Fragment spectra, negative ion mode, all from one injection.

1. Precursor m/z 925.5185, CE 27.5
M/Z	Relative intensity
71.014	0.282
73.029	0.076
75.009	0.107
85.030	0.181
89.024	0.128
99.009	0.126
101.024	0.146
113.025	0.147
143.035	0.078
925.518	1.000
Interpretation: [M-H]- of C48H78O17; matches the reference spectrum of CC1OC(OC2C(OC3C(OC4CCC5(C)C(CCC6(C)C5CC=C5C7CC(C)(C)CC(O)C7(C)CCC56C)C4(C)C)OC(C(=O)O)C(O)C3O)OC(CO)C(O)C2O)C(O)C(O)C1O. No standard was run, so an isomer is possible. (Lipids and lipid-like molecules > Prenol lipids).
Peaks: 71.014 = C3H3O2- | 73.029 = C3H5O2- | 75.009 = C2H3O3- | 85.030 = C4H5O2- | 89.024 = C3H5O3- | 99.009 = C4H3O3- | 101.024 = C4H5O3- | 113.025 = C5H5O3- | 143.035 = C6H7O4- | 925.518 = C48H77O17- (precursor)

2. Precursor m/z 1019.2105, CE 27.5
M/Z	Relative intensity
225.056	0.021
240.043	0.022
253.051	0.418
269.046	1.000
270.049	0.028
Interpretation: Unknown.

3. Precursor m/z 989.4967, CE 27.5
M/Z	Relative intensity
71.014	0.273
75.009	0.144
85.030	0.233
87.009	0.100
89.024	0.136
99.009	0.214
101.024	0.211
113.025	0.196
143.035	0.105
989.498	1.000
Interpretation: Likely formula C48H78O21 ([M-H]-, ion C48H77O21-). Estimated probability 0.92.
Peaks: 71.014 = C3H3O2- | 75.009 = C2H3O3- | 85.030 = C4H5O2- | 87.009 = C3H3O3- | 89.024 = C3H5O3- | 99.009 = C4H3O3- | 101.024 = C4H5O3- | 113.025 = C5H5O3- | 143.035 = C6H7O4- | 989.498 = C48H77O21- (precursor)

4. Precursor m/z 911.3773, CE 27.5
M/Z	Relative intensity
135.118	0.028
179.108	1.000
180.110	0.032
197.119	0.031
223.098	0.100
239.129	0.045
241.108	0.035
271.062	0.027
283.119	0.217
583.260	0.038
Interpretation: Unassigned.

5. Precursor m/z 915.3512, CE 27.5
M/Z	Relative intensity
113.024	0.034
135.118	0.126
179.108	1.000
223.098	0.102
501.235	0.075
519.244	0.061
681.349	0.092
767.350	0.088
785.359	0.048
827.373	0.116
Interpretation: No annotation.

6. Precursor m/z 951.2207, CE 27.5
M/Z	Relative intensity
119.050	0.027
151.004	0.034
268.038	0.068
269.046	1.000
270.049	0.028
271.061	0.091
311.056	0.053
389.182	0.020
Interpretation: Unassigned.

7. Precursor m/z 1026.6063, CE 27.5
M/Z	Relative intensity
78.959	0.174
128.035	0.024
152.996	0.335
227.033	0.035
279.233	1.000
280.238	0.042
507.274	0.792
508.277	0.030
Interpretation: Not annotated.

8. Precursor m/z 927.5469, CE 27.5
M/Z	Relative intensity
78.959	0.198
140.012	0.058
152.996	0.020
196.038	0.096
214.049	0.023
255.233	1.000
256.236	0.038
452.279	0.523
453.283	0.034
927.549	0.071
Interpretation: No confident match or formula.

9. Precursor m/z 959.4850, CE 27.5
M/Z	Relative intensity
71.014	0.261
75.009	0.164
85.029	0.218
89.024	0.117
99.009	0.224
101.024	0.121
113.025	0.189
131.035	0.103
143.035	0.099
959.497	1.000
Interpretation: Likely formula C47H76O20 ([M-H]-, ion C47H75O20-). Estimated probability 0.97.
Peaks: 71.014 = C3H3O2- | 75.009 = C2H3O3- | 85.029 = C4H5O2- | 89.024 = C3H5O3- | 99.009 = C4H3O3- | 101.024 = C4H5O3- | 113.025 = C5H5O3- | 131.035 = C5H7O4- | 143.035 = C6H7O4-

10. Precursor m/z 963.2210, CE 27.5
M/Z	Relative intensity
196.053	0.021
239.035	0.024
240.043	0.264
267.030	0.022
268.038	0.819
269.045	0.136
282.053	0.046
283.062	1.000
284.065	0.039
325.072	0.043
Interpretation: No confident match or formula.

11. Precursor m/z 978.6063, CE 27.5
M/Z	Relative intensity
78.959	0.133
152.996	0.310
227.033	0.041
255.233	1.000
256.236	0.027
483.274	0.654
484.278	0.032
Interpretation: Unknown.

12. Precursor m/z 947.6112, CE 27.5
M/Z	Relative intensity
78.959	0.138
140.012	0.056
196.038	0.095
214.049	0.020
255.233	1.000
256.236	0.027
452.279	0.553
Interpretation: No annotation.

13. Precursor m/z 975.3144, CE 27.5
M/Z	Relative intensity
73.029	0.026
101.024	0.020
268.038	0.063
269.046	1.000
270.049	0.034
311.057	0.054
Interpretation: Not annotated.

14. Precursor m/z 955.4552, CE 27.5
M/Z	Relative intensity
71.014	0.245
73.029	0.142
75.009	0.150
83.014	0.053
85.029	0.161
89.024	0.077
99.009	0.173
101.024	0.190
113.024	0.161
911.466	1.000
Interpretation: Likely formula C47H72O20 ([M-H]-, ion C47H71O20-). Estimated probability 0.98.
Peaks: 71.014 = C3H3O2- | 73.029 = C3H5O2- | 75.009 = C2H3O3- | 83.014 = C4H3O2- | 85.029 = C4H5O2- | 89.024 = C3H5O3- | 99.009 = C4H3O3- | 101.024 = C4H5O3- | 113.024 = C5H5O3- | 911.466 = C46H71O18-

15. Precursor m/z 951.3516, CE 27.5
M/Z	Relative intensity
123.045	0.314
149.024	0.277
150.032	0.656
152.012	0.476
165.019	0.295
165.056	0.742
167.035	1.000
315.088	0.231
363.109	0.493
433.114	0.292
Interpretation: No confident match or formula.

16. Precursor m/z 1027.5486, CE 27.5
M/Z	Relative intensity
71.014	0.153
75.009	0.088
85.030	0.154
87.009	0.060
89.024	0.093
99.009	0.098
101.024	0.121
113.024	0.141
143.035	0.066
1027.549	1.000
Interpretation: Ion formula C52H83O20-; adduct and structure open. Estimated probability 0.90.
Peaks: 71.014 = C3H3O2- | 75.009 = C2H3O3- | 85.030 = C4H5O2- | 87.009 = C3H3O3- | 89.024 = C3H5O3- | 99.009 = C4H3O3- | 101.024 = C4H5O3- | 113.024 = C5H5O3- | 143.035 = C6H7O4- | 1027.549 = C52H83O20- (precursor)

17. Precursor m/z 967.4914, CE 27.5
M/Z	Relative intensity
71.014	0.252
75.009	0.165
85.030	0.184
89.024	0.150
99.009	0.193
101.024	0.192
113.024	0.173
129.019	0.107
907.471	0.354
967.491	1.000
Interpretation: Ion formula C49H75O19-; adduct and structure open. Estimated probability 1.00.
Peaks: 71.014 = C3H3O2- | 75.009 = C2H3O3- | 85.030 = C4H5O2- | 89.024 = C3H5O3- | 99.009 = C4H3O3- | 101.024 = C4H5O3- | 113.024 = C5H5O3- | 129.019 = C5H5O4- | 907.471 = C47H71O17- | 967.491 = C49H75O19- (precursor)

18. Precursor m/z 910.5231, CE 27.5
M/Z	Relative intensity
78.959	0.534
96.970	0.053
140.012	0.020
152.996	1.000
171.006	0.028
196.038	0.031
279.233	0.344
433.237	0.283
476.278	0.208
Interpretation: No annotation.

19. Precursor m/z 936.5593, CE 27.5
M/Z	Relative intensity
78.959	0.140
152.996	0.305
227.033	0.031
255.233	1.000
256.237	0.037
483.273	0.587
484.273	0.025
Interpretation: No confident match or formula.

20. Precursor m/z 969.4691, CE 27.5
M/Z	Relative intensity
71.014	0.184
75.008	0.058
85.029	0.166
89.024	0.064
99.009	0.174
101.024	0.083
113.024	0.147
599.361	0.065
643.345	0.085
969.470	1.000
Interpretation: Likely formula C48H74O20 ([M-H]-, ion C48H73O20-). Likely class: Prenol lipids. Estimated probability 0.99.
Peaks: 71.014 = C3H3O2- | 75.008 = C2H3O3- | 85.029 = C4H5O2- | 89.024 = C3H5O3- | 99.009 = C4H3O3- | 101.024 = C4H5O3- | 113.024 = C5H5O3- | 969.470 = C48H73O20- (precursor)

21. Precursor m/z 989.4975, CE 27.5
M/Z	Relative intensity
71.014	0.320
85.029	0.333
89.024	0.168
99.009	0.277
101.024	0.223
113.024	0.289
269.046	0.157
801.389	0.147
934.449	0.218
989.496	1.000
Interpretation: Likely formula C48H78O21 ([M-H]-, ion C48H77O21-). Estimated probability 0.91.
Peaks: 71.014 = C3H3O2- | 85.029 = C4H5O2- | 89.024 = C3H5O3- | 99.009 = C4H3O3- | 101.024 = C4H5O3- | 113.024 = C5H5O3- | 269.046 = C15H9O5- | 801.389 = C39H61O17- | 989.496 = C48H77O21- (precursor)

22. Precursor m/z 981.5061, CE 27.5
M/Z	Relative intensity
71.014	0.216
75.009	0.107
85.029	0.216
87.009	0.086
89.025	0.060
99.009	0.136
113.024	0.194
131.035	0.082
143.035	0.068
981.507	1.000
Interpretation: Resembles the [M+HCOO]- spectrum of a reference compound (CC1OC(OC2C(O)C(C(=O)O)OC(OC3CCC4(C)C(CCC5(C)C4C=CC4=C6CC(C)(C)CC(O)C6(C)CCC45C)C3(C)C)C2OC2OCC(O)C(O)C2O)C(O)C(O)C1O, m/z 939.4959); the precursor differs by +C2H2O. So [M+HCOO]- of C49H76O17. The formula is firmer than the structure.
Peaks: 71.014 = C3H3O2- | 75.009 = C2H3O3- | 85.029 = C4H5O2- | 87.009 = C3H3O3- | 89.025 = C3H5O3- | 99.009 = C4H3O3- | 113.024 = C5H5O3- | 131.035 = C5H7O4- | 143.035 = C6H7O4- | 981.507 = C50H77O19- (precursor)

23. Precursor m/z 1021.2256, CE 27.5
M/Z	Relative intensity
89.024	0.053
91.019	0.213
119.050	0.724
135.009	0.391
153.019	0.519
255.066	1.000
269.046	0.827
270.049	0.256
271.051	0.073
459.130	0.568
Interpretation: Not annotated.

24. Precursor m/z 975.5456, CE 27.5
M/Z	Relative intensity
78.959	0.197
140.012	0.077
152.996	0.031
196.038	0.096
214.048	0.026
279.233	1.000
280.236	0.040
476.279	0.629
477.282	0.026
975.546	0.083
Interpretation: Unassigned.

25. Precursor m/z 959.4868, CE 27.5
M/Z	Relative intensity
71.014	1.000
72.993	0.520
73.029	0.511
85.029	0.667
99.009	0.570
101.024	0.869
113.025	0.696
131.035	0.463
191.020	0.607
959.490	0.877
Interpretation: Likely formula C47H76O20 ([M-H]-, ion C47H75O20-). Estimated probability 0.95.
Peaks: 71.014 = C3H3O2- | 72.993 = C2HO3- | 73.029 = C3H5O2- | 85.029 = C4H5O2- | 99.009 = C4H3O3- | 101.024 = C4H5O3- | 113.025 = C5H5O3- | 131.035 = C5H7O4- | 191.020 = C6H7O7- | 959.490 = C47H75O20- (precursor)

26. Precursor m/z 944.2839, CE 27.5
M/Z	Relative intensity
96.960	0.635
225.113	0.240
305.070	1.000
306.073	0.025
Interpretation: Not annotated.

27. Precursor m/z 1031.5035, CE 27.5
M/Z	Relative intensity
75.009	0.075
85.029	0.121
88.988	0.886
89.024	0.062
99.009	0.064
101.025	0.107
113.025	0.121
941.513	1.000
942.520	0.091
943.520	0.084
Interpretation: Ion formula probably C50H79O22-. Estimated probability 0.64.
Peaks: 75.009 = C2H3O3- | 85.029 = C4H5O2- | 88.988 = C2HO4- | 89.024 = C3H5O3- | 99.009 = C4H3O3- | 101.025 = C4H5O3- | 113.025 = C5H5O3- | 941.513 = C48H77O18-

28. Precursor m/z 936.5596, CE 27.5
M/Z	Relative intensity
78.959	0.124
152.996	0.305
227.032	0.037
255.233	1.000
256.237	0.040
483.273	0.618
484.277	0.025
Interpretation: Unknown.

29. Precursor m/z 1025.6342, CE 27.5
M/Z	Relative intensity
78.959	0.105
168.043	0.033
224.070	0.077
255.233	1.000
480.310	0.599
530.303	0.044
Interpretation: No confident match or formula.

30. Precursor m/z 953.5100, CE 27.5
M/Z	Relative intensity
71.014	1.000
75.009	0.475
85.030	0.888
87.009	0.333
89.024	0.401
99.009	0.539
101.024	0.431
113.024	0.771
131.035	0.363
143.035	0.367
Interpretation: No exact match. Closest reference: a known compound, CC1OC(OC2C(OC3C(OC4CCC5(C)C(CCC6(C)C5CC=C5C7CC(C)(C)CC(O)C7(C)CCC56C)C4(C)C)OC(C(=O)O)C(O)C3O)OC(CO)C(O)C2O)C(O)C(O)C1O ([M-H]- 925.5166), shifted by +27.9949 (+CO). So [M-H]- of C49H78O18. Treat the relationship as a lead only.
Peaks: 71.014 = C3H3O2- | 75.009 = C2H3O3- | 85.030 = C4H5O2- | 87.009 = C3H3O3- | 89.024 = C3H5O3- | 99.009 = C4H3O3- | 101.024 = C4H5O3- | 113.024 = C5H5O3- | 131.035 = C5H7O4- | 143.035 = C6H7O4-

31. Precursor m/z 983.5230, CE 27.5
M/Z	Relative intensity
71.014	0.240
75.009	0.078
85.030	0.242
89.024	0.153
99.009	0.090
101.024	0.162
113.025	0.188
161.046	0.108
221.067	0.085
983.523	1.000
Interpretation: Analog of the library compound (CC1OC(OC2C(OC3C(OC4CCC5(C)C(CCC6(C)C5CC=C5C7CC(C)(C)CC(O)C7(C)CCC56C)C4(C)C)OC(C(=O)O)C(O)C3O)OC(CO)C(O)C2O)C(O)C(O)C1O); mass difference +58.0055, +C2H2O2. Likely C50H80O19, observed as [M-H]-. The link is tentative.
Peaks: 71.014 = C3H3O2- | 75.009 = C2H3O3- | 85.030 = C4H5O2- | 89.024 = C3H5O3- | 99.009 = C4H3O3- | 101.024 = C4H5O3- | 113.025 = C5H5O3- | 161.046 = C6H9O5- | 983.523 = C50H79O19- (precursor)

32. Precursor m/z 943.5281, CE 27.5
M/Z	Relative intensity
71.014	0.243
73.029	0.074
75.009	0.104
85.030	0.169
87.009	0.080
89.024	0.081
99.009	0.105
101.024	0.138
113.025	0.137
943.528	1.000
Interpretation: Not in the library, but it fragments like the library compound (CC1OC(OC2C(OC3C(OC4CCC5(C)C(CCC6(C)C5CC=C5C7CC(C)(C)CC(O)C7(C)CCC56C)C4(C)C)OC(C(=O)O)C(O)C3O)OC(CO)C(O)C2O)C(O)C(O)C1O) offset by +18.0106 = +H2O. That gives C48H79O18-. Probably water added: a hydrated form, or a less dehydrated ion of the same compound; the site is not known.
Peaks: 71.014 = C3H3O2- | 73.029 = C3H5O2- | 75.009 = C2H3O3- | 85.030 = C4H5O2- | 87.009 = C3H3O3- | 89.024 = C3H5O3- | 99.009 = C4H3O3- | 101.024 = C4H5O3- | 113.025 = C5H5O3- | 943.528 = C48H79O18- (precursor)

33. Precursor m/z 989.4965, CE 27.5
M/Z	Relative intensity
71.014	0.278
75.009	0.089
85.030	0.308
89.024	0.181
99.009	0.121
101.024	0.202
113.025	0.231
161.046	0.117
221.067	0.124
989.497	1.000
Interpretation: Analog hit: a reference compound | COC1CC(OC2CCC3(C)C(=CCC4C3CCC3(C)C(C(C)OC5OC(COC6OC(CO)C(O)C(O)C6O)C(O)C(O)C5O)CCC43O)C2)OC(C)C1OC1OC(C)C(O)C(OC)C1O | [M-H]- | delta +27.9949 | +CO. Ion C48H77O21-, neutral C48H78O21. Treat the relationship as a lead only.
Peaks: 71.014 = C3H3O2- | 75.009 = C2H3O3- | 85.030 = C4H5O2- | 89.024 = C3H5O3- | 99.009 = C4H3O3- | 101.024 = C4H5O3- | 113.025 = C5H5O3- | 161.046 = C6H9O5- | 221.067 = C8H13O7- | 989.497 = C48H77O21- (precursor)

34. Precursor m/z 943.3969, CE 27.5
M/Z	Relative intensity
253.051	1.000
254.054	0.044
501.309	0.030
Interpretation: No annotation.

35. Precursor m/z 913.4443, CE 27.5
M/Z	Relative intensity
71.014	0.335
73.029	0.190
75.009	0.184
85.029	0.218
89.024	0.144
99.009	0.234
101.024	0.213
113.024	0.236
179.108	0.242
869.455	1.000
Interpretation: Likely formula C45H70O19 ([M-H]-, ion C45H69O19-). Estimated probability 0.96.
Peaks: 71.014 = C3H3O2- | 73.029 = C3H5O2- | 75.009 = C2H3O3- | 85.029 = C4H5O2- | 89.024 = C3H5O3- | 99.009 = C4H3O3- | 101.024 = C4H5O3- | 113.024 = C5H5O3- | 179.108 = C11H15O2- | 869.455 = C44H69O17-

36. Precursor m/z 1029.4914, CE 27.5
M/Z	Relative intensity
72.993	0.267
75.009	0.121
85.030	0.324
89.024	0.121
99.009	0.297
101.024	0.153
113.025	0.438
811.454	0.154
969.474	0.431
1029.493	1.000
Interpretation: Ion formula C50H77O22-; adduct and structure open. Estimated probability 0.99.
Peaks: 72.993 = C2HO3- | 75.009 = C2H3O3- | 85.030 = C4H5O2- | 89.024 = C3H5O3- | 99.009 = C4H3O3- | 101.024 = C4H5O3- | 113.025 = C5H5O3- | 1029.493 = C50H77O22- (precursor)

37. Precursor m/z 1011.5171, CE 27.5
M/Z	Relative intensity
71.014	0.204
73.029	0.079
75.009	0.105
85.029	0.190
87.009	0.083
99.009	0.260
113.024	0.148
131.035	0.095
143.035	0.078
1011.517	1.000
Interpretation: Likely formula C51H80O20 ([M-H]-, ion C51H79O20-). Estimated probability 0.96.
Peaks: 71.014 = C3H3O2- | 73.029 = C3H5O2- | 75.009 = C2H3O3- | 85.029 = C4H5O2- | 87.009 = C3H3O3- | 99.009 = C4H3O3- | 113.024 = C5H5O3- | 131.035 = C5H7O4- | 143.035 = C6H7O4- | 1011.517 = C51H79O20- (precursor)
Structure candidates for C51H80O20 [M-H]-, most likely first: 16% CC1OC(OC2C(OC3C(OC4CCC5(C)C(CCC6(C)C5CC=C5C7CC(C)(C)CC(OC=CC(=O)O)C7(C)CCC56C)C4(C)CO)OC(C(=O)O)C(O)C3O)OC(CO)C(O)C2O)C(O)C(O)C1O | 84% not listed

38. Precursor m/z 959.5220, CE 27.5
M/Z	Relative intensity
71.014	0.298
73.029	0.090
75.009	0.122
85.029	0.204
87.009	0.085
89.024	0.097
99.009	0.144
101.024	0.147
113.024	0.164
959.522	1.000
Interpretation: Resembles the [M-H]- spectrum of a known compound (CC1OC(OC2C(OC3C(OC4CCC5(C)C(CCC6(C)C5CC=C5C7CC(C)(C)CC(O)C7(C)CCC56C)C4(C)C)OC(C(=O)O)C(O)C3O)OC(CO)C(O)C2O)C(O)C(O)C1O, m/z 925.5166); the precursor differs by +H2O2. Formula C48H80O19, [M-H]-. Suggests two hydroxyls across a double bond.
Peaks: 71.014 = C3H3O2- | 73.029 = C3H5O2- | 75.009 = C2H3O3- | 85.029 = C4H5O2- | 87.009 = C3H3O3- | 89.024 = C3H5O3- | 99.009 = C4H3O3- | 101.024 = C4H5O3- | 113.024 = C5H5O3- | 959.522 = C48H79O19- (precursor)

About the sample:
Species named by the depositors: Glycine max
Instrument: Q Exactive
Data set: Reference metabolome of Glycine max, several tissues, redundant spectra removed
